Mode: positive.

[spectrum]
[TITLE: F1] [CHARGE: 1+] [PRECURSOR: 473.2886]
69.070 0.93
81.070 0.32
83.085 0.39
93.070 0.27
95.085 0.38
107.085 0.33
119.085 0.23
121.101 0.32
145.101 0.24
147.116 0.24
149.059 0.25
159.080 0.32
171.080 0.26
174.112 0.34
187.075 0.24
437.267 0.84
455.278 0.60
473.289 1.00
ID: The ion is C28H41O6+. (p = 1.00). RT = 322 s

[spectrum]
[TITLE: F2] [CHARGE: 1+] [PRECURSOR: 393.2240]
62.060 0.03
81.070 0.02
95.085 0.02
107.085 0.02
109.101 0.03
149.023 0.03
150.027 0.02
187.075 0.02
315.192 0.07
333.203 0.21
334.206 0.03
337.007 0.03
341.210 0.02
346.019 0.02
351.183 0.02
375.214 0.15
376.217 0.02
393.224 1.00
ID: C20H34NaO6+; most likely C20H34O6 as [M+Na]+. No structure assigned. (p = 0.95). RT = 315 s

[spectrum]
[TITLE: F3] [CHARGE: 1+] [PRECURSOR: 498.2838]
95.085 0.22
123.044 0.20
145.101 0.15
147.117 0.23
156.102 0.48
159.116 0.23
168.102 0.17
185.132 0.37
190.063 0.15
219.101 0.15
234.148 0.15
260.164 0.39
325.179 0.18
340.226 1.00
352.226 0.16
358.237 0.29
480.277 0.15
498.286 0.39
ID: The ion is C29H40NO6+. (p = 0.98). RT = 318 s

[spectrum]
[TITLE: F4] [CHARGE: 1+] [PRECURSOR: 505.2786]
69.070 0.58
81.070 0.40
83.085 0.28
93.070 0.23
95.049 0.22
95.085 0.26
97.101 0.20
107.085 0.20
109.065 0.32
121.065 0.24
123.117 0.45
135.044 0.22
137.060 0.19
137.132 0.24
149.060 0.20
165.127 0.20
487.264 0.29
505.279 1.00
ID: Ion formula probably C28H41O8+. (p = 0.78). RT = 322 s

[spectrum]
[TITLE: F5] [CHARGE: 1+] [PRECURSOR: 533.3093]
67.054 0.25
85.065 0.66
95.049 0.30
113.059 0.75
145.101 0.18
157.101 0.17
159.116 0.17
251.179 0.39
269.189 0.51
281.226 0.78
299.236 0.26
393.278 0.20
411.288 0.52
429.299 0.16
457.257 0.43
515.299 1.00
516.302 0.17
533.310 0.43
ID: The ion is C30H45O8+. (p = 0.99). RT = 315 s

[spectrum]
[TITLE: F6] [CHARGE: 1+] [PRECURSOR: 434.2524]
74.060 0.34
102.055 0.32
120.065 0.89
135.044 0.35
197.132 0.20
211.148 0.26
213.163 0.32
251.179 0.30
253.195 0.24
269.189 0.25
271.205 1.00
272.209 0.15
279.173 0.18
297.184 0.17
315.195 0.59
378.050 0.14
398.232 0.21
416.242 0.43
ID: C24H36NO6+; most likely C24H35NO6 as [M+H]+. No structure assigned. (p = 0.89). RT = 316 s

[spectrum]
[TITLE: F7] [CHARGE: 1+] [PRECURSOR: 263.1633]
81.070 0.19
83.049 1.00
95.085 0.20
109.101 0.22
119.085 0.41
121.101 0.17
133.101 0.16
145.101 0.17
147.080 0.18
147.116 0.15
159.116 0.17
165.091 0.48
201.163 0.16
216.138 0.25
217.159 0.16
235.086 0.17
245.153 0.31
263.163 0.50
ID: The ion is C16H23O3+. (p = 1.00). RT = 321 s

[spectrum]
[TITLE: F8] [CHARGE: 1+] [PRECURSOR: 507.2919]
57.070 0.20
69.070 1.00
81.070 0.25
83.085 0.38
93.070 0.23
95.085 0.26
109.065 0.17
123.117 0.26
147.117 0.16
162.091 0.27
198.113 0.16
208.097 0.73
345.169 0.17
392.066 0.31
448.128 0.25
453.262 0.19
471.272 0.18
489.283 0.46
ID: The ion is C28H43O8+. (p = 0.99). RT = 321 s

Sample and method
Organism: Alternaria
Mass spectrometer: Q Exactive
Study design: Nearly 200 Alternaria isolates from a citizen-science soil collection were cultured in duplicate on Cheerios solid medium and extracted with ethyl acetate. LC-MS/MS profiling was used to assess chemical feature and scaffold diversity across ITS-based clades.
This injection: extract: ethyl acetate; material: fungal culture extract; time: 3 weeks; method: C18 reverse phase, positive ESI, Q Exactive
Project: Chemical and Genetic Fungal Diversity
Keywords: LCMS, ALTERNARIA
